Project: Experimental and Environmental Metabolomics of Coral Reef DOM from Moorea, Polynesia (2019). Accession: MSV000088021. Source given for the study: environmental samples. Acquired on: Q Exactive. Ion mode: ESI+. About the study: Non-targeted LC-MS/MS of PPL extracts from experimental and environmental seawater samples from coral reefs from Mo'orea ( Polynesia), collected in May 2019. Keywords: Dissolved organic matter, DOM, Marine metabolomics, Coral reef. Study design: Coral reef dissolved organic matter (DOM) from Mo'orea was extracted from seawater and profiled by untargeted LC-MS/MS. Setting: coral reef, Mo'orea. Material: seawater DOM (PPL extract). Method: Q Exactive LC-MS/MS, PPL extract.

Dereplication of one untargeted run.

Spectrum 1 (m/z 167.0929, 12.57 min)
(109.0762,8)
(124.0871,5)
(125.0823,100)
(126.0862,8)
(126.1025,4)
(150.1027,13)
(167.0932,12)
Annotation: Likely formula C7H10N4O ([M+H]+, ion C7H11N4O+).
Annotated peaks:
  109.0762 = C6H9N2+ loss of CH2N2O
  124.0871 = C6H10N3+ loss of HNCO
  125.0823 = C5H9N4+ loss of C2H2O
  167.0932 = C7H11N4O+ precursor
Possible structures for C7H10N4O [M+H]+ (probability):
  CC(=O)Nc1nc(C)nc(C)n1 (in silico): 6%
  CC(=O)Nc1nnc(C)c(C)n1 (in silico): 5%
  N-[6-(methylamino)pyrimidin-4-yl]acetamide, CNc1cc(NC(C)=O)ncn1: 4%
  not listed: 85%

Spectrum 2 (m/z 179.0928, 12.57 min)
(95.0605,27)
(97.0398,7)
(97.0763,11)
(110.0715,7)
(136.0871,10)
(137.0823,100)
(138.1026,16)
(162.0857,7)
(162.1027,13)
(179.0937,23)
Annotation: The ion is C8H11N4O+.
Annotated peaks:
  95.0605 = C5H7N2+ loss of C3H4N2O
  97.0398 = C4H5N2O+ loss of C4H6N2
  97.0763 = C5H9N2+ loss of C3H2N2O
  110.0715 = C5H8N3+ loss of C3H3NO
  136.0871 = C7H10N3+ loss of HNCO
  137.0823 = C6H9N4+ loss of C2H2O
  179.0937 = C8H11N4O+ precursor

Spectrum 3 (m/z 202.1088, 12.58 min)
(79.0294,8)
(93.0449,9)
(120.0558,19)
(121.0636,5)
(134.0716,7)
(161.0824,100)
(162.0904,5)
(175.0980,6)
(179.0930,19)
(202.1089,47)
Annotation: The ion is C10H12N5+.
Annotated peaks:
  79.0294 = C4H3N2+
  93.0449 = C5H5N2+
  120.0558 = C6H6N3+ loss of C4H6N2
  134.0716 = C7H8N3+ loss of C3H4N2
  161.0824 = C8H9N4+ loss of C2H3N
  175.0980 = C9H11N4+ loss of HCN
  202.1089 = C10H12N5+ precursor

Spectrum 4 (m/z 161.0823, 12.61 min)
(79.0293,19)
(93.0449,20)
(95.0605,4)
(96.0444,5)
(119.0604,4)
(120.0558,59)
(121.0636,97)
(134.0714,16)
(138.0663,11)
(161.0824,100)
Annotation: The ion is C8H9N4+.
Annotated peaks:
  79.0293 = C4H3N2+ loss of C4H6N2
  93.0449 = C5H5N2+ loss of C3H4N2
  95.0605 = C5H7N2+ loss of C3H2N2
  119.0604 = C7H7N2+ loss of CH2N2
  120.0558 = C6H6N3+ loss of C2H3N
  121.0636 = C6H7N3+•
  134.0714 = C7H8N3+ loss of HCN
  161.0824 = C8H9N4+ precursor

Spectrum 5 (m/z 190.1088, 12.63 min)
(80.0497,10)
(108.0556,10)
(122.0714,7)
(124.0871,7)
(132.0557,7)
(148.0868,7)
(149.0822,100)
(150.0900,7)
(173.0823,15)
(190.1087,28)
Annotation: The ion is C9H12N5+.
Annotated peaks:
  80.0497 = C5H6N+
  108.0556 = C5H6N3+ loss of C4H6N2
  122.0714 = C6H8N3+ loss of C3H4N2
  124.0871 = C6H10N3+ loss of C3H2N2
  132.0557 = C7H6N3+ loss of C2H6N2
  148.0868 = C8H10N3+ loss of CH2N2
  149.0822 = C7H9N4+ loss of C2H3N
  173.0823 = C9H9N4+ loss of NH3
  190.1087 = C9H12N5+ precursor

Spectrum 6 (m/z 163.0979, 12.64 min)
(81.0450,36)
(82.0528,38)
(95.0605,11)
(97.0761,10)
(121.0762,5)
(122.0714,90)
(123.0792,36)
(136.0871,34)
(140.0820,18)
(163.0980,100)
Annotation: The ion is C8H11N4+.
Annotated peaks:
  81.0450 = C4H5N2+ loss of C4H6N2
  95.0605 = C5H7N2+ loss of C3H4N2
  97.0761 = C5H9N2+ loss of C3H2N2
  121.0762 = C7H9N2+ loss of CH2N2
  122.0714 = C6H8N3+ loss of C2H3N
  123.0792 = C6H9N3+•
  136.0871 = C7H10N3+ loss of HCN
  163.0980 = C8H11N4+ precursor

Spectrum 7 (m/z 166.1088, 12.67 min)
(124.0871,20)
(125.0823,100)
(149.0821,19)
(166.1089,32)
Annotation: The ion is C7H12N5+.
Annotated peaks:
  124.0871 = C6H10N3+ loss of CH2N2
  125.0823 = C5H9N4+ loss of C2H3N
  149.0821 = C7H9N4+ loss of NH3
  166.1089 = C7H12N5+ precursor

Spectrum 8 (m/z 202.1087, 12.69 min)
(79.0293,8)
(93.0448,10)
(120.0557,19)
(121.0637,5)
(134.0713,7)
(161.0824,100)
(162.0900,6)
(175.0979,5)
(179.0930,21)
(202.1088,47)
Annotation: The ion is C10H12N5+.
Annotated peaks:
  79.0293 = C4H3N2+
  93.0448 = C5H5N2+
  120.0557 = C6H6N3+ loss of C4H6N2
  134.0713 = C7H8N3+ loss of C3H4N2
  161.0824 = C8H9N4+ loss of C2H3N
  175.0979 = C9H11N4+ loss of HCN
  202.1088 = C10H12N5+ precursor

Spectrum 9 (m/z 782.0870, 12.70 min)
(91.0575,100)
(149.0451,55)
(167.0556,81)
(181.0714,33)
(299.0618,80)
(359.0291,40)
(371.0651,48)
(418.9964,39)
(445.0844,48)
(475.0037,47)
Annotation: Unassigned.

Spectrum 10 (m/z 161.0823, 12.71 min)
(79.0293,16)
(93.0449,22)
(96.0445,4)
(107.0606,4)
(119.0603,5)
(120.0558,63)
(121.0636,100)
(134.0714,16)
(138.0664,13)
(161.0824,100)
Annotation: The ion is C8H9N4+.
Annotated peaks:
  79.0293 = C4H3N2+ loss of C4H6N2
  93.0449 = C5H5N2+ loss of C3H4N2
  107.0606 = C6H7N2+ loss of C2H2N2
  119.0603 = C7H7N2+ loss of CH2N2
  120.0558 = C6H6N3+ loss of C2H3N
  121.0636 = C6H7N3+•
  134.0714 = C7H8N3+ loss of HCN
  161.0824 = C8H9N4+ precursor

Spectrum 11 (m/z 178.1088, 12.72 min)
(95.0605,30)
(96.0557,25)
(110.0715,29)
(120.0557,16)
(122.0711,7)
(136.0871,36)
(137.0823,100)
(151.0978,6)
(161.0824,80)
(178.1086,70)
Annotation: The ion is C8H12N5+.
Annotated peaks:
  95.0605 = C5H7N2+ loss of C3H5N3
  96.0557 = C4H6N3+ loss of C4H6N2
  110.0715 = C5H8N3+ loss of C3H4N2
  120.0557 = C6H6N3+ loss of C2H6N2
  122.0711 = C6H8N3+ loss of C2H4N2
  136.0871 = C7H10N3+ loss of CH2N2
  137.0823 = C6H9N4+ loss of C2H3N
  151.0978 = C7H11N4+ loss of HCN
  161.0824 = C8H9N4+ loss of NH3
  178.1086 = C8H12N5+ precursor

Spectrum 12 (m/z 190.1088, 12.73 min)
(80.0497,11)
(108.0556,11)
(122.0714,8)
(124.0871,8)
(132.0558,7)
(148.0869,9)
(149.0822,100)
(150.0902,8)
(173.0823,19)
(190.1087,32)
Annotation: The ion is C9H12N5+.
Annotated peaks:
  80.0497 = C5H6N+
  108.0556 = C5H6N3+ loss of C4H6N2
  122.0714 = C6H8N3+ loss of C3H4N2
  124.0871 = C6H10N3+ loss of C3H2N2
  132.0558 = C7H6N3+ loss of C2H6N2
  148.0869 = C8H10N3+ loss of CH2N2
  149.0822 = C7H9N4+ loss of C2H3N
  173.0823 = C9H9N4+ loss of NH3
  190.1087 = C9H12N5+ precursor

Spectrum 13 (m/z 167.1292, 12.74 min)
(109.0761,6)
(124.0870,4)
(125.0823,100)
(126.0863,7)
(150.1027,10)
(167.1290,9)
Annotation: The ion is C8H15N4+.
Annotated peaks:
  109.0761 = C6H9N2+ loss of C2H6N2
  125.0823 = C5H9N4+ loss of C3H6
  150.1027 = C8H12N3+ loss of NH3
  167.1290 = C8H15N4+ precursor

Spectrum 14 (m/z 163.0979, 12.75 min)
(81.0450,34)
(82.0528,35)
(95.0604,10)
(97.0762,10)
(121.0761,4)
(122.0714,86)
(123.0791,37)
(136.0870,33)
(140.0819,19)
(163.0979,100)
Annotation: The ion is C8H11N4+.
Annotated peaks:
  81.0450 = C4H5N2+ loss of C4H6N2
  95.0604 = C5H7N2+ loss of C3H4N2
  97.0762 = C5H9N2+ loss of C3H2N2
  121.0761 = C7H9N2+ loss of CH2N2
  122.0714 = C6H8N3+ loss of C2H3N
  123.0791 = C6H9N3+•
  136.0870 = C7H10N3+ loss of HCN
  163.0979 = C8H11N4+ precursor

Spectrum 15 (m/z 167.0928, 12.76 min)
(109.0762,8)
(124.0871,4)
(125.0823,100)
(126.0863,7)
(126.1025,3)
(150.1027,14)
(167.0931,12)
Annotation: Likely formula C7H10N4O ([M+H]+, ion C7H11N4O+). Class: Organonitrogen compounds.
Annotated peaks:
  109.0762 = C6H9N2+ loss of CH2N2O
  124.0871 = C6H10N3+ loss of HNCO
  125.0823 = C5H9N4+ loss of C2H2O
  167.0931 = C7H11N4O+ precursor
Possible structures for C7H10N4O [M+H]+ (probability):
  CC(=O)Nc1nc(C)nc(C)n1 (in silico): 6%
  CC(=O)Nc1nnc(C)c(C)n1 (in silico): 5%
  N-[6-(methylamino)pyrimidin-4-yl]acetamide, CNc1cc(NC(C)=O)ncn1: 4%
  not listed: 85%

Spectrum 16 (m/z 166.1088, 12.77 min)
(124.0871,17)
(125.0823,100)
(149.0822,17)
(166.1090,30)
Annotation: The ion is C7H12N5+.
Annotated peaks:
  124.0871 = C6H10N3+ loss of CH2N2
  125.0823 = C5H9N4+ loss of C2H3N
  149.0822 = C7H9N4+ loss of NH3
  166.1090 = C7H12N5+ precursor

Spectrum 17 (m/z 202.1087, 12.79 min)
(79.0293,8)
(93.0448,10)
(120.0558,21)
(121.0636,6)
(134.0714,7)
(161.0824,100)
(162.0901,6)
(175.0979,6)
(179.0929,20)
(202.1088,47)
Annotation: The ion is C10H12N5+.
Annotated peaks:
  79.0293 = C4H3N2+
  93.0448 = C5H5N2+
  120.0558 = C6H6N3+ loss of C4H6N2
  134.0714 = C7H8N3+ loss of C3H4N2
  161.0824 = C8H9N4+ loss of C2H3N
  175.0979 = C9H11N4+ loss of HCN
  202.1088 = C10H12N5+ precursor

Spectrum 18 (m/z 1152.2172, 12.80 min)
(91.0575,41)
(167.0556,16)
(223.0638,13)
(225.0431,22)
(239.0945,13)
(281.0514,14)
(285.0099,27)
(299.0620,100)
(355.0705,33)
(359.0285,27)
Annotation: Unassigned.

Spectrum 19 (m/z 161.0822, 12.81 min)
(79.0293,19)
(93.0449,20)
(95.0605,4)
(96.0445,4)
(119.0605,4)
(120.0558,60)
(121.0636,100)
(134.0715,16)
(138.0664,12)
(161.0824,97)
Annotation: The ion is C8H9N4+.
Annotated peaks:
  79.0293 = C4H3N2+ loss of C4H6N2
  93.0449 = C5H5N2+ loss of C3H4N2
  120.0558 = C6H6N3+ loss of C2H3N
  121.0636 = C6H7N3+•
  134.0715 = C7H8N3+ loss of HCN
  161.0824 = C8H9N4+ precursor

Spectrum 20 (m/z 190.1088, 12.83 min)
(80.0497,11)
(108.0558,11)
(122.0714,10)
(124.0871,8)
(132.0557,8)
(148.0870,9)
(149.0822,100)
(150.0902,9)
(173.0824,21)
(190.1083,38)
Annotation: The ion is C9H12N5+.
Annotated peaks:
  80.0497 = C5H6N+
  108.0558 = C5H6N3+ loss of C4H6N2
  122.0714 = C6H8N3+ loss of C3H4N2
  124.0871 = C6H10N3+ loss of C3H2N2
  132.0557 = C7H6N3+ loss of C2H6N2
  148.0870 = C8H10N3+ loss of CH2N2
  149.0822 = C7H9N4+ loss of C2H3N
  173.0824 = C9H9N4+ loss of NH3
  190.1083 = C9H12N5+ precursor

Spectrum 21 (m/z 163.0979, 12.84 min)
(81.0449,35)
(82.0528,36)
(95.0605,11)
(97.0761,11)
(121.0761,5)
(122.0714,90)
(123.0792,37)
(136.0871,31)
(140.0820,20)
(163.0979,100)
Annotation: The ion is C8H11N4+.
Annotated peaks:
  81.0449 = C4H5N2+ loss of C4H6N2
  95.0605 = C5H7N2+ loss of C3H4N2
  97.0761 = C5H9N2+ loss of C3H2N2
  121.0761 = C7H9N2+ loss of CH2N2
  122.0714 = C6H8N3+ loss of C2H3N
  123.0792 = C6H9N3+•
  136.0871 = C7H10N3+ loss of HCN
  163.0979 = C8H11N4+ precursor

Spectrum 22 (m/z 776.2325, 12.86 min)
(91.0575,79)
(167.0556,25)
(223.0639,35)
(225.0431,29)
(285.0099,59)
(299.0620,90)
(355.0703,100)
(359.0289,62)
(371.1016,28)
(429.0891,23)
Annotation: Unknown.

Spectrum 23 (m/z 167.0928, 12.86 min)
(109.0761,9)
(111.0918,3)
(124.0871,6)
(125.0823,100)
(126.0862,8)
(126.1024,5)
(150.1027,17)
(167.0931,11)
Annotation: Likely formula C7H10N4O ([M+H]+, ion C7H11N4O+). Class: Organonitrogen compounds.
Annotated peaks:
  109.0761 = C6H9N2+ loss of CH2N2O
  124.0871 = C6H10N3+ loss of HNCO
  125.0823 = C5H9N4+ loss of C2H2O
  167.0931 = C7H11N4O+ precursor
Possible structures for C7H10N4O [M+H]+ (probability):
  CC(=O)Nc1nc(C)nc(C)n1 (in silico): 6%
  CC(=O)Nc1nnc(C)c(C)n1 (in silico): 5%
  N-[6-(methylamino)pyrimidin-4-yl]acetamide, CNc1cc(NC(C)=O)ncn1: 4%
  not listed: 85%

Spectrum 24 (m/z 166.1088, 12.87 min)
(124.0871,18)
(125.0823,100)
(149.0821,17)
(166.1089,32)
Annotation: The ion is C7H12N5+.
Annotated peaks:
  124.0871 = C6H10N3+ loss of CH2N2
  125.0823 = C5H9N4+ loss of C2H3N
  149.0821 = C7H9N4+ loss of NH3
  166.1089 = C7H12N5+ precursor

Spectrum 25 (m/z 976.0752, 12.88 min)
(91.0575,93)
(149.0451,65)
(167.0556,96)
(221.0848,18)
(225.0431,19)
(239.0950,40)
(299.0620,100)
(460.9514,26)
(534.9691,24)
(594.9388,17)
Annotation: Unassigned.

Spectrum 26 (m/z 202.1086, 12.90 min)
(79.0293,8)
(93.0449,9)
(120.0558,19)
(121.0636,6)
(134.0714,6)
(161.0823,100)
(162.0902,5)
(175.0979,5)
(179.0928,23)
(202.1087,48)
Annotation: The ion is C10H12N5+.
Annotated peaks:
  79.0293 = C4H3N2+
  93.0449 = C5H5N2+
  120.0558 = C6H6N3+ loss of C4H6N2
  134.0714 = C7H8N3+ loss of C3H4N2
  161.0823 = C8H9N4+ loss of C2H3N
  175.0979 = C9H11N4+ loss of HCN
  202.1087 = C10H12N5+ precursor

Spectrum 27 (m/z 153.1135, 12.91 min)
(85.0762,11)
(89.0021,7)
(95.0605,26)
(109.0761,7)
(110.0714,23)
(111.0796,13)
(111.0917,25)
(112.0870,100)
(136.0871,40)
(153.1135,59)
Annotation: The ion is C7H13N4+.
Annotated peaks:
  85.0762 = C4H9N2+ loss of C3H4N2
  95.0605 = C5H7N2+ loss of C2H6N2
  109.0761 = C6H9N2+ loss of CH4N2
  110.0714 = C5H8N3+ loss of C2H5N
  111.0917 = C6H11N2+ loss of CH2N2
  112.0870 = C5H10N3+ loss of C2H3N
  136.0871 = C7H10N3+ loss of NH3
  153.1135 = C7H13N4+ precursor

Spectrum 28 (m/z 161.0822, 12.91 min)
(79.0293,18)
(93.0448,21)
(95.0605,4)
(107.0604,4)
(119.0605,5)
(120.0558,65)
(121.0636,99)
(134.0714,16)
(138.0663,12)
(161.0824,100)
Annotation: The ion is C8H9N4+.
Annotated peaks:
  79.0293 = C4H3N2+ loss of C4H6N2
  93.0448 = C5H5N2+ loss of C3H4N2
  95.0605 = C5H7N2+ loss of C3H2N2
  107.0604 = C6H7N2+ loss of C2H2N2
  119.0605 = C7H7N2+ loss of CH2N2
  120.0558 = C6H6N3+ loss of C2H3N
  121.0636 = C6H7N3+•
  134.0714 = C7H8N3+ loss of HCN
  161.0824 = C8H9N4+ precursor

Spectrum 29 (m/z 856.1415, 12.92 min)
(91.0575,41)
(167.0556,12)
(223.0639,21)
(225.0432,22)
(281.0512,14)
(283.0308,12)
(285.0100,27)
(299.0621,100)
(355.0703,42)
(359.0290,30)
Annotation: No confident match or formula.

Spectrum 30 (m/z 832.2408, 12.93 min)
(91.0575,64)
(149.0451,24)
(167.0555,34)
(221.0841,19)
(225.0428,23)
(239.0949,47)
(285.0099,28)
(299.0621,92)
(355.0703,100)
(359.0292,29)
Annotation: Unassigned.

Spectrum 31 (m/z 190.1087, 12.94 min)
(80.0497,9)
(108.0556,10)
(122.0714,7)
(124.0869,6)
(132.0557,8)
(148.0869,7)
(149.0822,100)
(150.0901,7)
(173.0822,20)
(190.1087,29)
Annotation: The ion is C9H12N5+.
Annotated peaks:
  80.0497 = C5H6N+
  108.0556 = C5H6N3+ loss of C4H6N2
  122.0714 = C6H8N3+ loss of C3H4N2
  124.0869 = C6H10N3+ loss of C3H2N2
  132.0557 = C7H6N3+ loss of C2H6N2
  148.0869 = C8H10N3+ loss of CH2N2
  149.0822 = C7H9N4+ loss of C2H3N
  173.0822 = C9H9N4+ loss of NH3
  190.1087 = C9H12N5+ precursor

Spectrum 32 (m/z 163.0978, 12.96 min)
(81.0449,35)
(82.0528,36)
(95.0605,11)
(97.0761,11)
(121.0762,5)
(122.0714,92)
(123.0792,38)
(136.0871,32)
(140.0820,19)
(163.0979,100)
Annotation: The ion is C8H11N4+.
Annotated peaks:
  81.0449 = C4H5N2+ loss of C4H6N2
  95.0605 = C5H7N2+ loss of C3H4N2
  97.0761 = C5H9N2+ loss of C3H2N2
  121.0762 = C7H9N2+ loss of CH2N2
  122.0714 = C6H8N3+ loss of C2H3N
  123.0792 = C6H9N3+•
  136.0871 = C7H10N3+ loss of HCN
  163.0979 = C8H11N4+ precursor

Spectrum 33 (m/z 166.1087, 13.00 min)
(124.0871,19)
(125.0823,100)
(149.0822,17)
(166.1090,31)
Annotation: The ion is C7H12N5+.
Annotated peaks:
  124.0871 = C6H10N3+ loss of CH2N2
  125.0823 = C5H9N4+ loss of C2H3N
  149.0822 = C7H9N4+ loss of NH3
  166.1090 = C7H12N5+ precursor

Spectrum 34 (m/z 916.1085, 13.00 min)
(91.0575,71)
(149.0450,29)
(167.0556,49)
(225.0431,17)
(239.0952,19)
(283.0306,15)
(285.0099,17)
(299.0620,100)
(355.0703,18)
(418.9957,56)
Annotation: Unknown.

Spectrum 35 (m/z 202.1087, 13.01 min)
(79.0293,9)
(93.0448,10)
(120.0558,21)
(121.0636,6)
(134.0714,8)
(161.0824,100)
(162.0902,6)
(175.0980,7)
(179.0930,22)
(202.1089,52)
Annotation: The ion is C10H12N5+.
Annotated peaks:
  79.0293 = C4H3N2+
  93.0448 = C5H5N2+
  120.0558 = C6H6N3+ loss of C4H6N2
  134.0714 = C7H8N3+ loss of C3H4N2
  161.0824 = C8H9N4+ loss of C2H3N
  175.0980 = C9H11N4+ loss of HCN
  202.1089 = C10H12N5+ precursor

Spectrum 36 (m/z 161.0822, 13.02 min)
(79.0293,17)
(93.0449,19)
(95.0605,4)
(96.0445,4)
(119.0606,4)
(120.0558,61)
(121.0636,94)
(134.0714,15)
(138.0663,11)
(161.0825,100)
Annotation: The ion is C8H9N4+.
Annotated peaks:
  79.0293 = C4H3N2+ loss of C4H6N2
  93.0449 = C5H5N2+ loss of C3H4N2
  95.0605 = C5H7N2+ loss of C3H2N2
  120.0558 = C6H6N3+ loss of C2H3N
  121.0636 = C6H7N3+•
  134.0714 = C7H8N3+ loss of HCN
  161.0825 = C8H9N4+ precursor

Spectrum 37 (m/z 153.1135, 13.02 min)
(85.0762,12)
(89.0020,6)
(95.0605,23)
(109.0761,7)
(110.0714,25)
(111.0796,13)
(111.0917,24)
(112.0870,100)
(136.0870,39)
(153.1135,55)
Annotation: The ion is C7H13N4+.
Annotated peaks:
  85.0762 = C4H9N2+ loss of C3H4N2
  95.0605 = C5H7N2+ loss of C2H6N2
  109.0761 = C6H9N2+ loss of CH4N2
  110.0714 = C5H8N3+ loss of C2H5N
  111.0917 = C6H11N2+ loss of CH2N2
  112.0870 = C5H10N3+ loss of C2H3N
  136.0870 = C7H10N3+ loss of NH3
  153.1135 = C7H13N4+ precursor

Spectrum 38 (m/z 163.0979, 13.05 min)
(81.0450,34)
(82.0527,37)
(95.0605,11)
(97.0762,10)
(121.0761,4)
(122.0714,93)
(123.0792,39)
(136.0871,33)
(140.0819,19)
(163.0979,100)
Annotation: The ion is C8H11N4+.
Annotated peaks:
  81.0450 = C4H5N2+ loss of C4H6N2
  95.0605 = C5H7N2+ loss of C3H4N2
  97.0762 = C5H9N2+ loss of C3H2N2
  121.0761 = C7H9N2+ loss of CH2N2
  122.0714 = C6H8N3+ loss of C2H3N
  123.0792 = C6H9N3+•
  136.0871 = C7H10N3+ loss of HCN
  163.0979 = C8H11N4+ precursor
